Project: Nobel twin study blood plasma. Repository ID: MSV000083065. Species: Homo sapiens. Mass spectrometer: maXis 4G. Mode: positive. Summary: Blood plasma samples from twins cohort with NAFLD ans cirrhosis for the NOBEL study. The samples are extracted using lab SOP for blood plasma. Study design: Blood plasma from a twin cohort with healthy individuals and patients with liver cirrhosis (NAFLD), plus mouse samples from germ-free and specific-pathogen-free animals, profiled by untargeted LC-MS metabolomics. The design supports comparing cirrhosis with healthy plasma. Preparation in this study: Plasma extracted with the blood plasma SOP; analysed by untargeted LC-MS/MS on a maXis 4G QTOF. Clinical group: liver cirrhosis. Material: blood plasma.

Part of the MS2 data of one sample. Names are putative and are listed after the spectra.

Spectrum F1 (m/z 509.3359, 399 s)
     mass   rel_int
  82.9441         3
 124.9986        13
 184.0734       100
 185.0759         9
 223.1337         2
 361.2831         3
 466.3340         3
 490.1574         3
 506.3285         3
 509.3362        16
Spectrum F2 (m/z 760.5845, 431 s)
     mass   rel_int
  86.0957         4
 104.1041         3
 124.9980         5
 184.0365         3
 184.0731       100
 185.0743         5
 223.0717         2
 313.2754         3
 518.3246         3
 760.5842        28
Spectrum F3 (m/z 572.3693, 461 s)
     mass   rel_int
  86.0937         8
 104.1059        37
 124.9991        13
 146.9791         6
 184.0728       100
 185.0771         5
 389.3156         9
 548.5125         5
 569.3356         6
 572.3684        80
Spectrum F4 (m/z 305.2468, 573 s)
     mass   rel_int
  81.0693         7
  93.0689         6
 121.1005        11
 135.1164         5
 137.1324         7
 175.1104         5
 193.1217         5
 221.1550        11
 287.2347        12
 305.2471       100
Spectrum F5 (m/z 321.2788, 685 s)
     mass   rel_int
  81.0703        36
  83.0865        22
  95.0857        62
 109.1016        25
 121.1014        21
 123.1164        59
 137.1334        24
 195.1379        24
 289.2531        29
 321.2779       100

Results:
F1 (509.3359): Composition C24H50N2O7P+; not identified further.
F2 (760.5845): [M+H]+ of PC 34:1, C42H82NO8P.
F3 (572.3693): [M+H]+ of LPC 22:4, C30H54NO7P.
F4 (305.2468): Composition C20H33O2+; not identified further.
F5 (321.2788): Assigned ions: 123.1164 C9H15+, 95.0857 C7H11+. Composition C21H37O2+; not identified further.
Candidates, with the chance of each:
  0.19 COC(=O)CC(C)CCC1C(C)(O)CCC2C(C)(C)CCCC21C as [M+H-H2O]+
  0.09 COC(=O)CC(C)CCC1C(C)=CCC2C(C)(C)CCCC12C as [M+H]+
  0.08 C=C1CCC2C(C)(C)CCCC2(C)C1CCC(C)CC(=O)OC as [M+H]+
  0.64 not listed
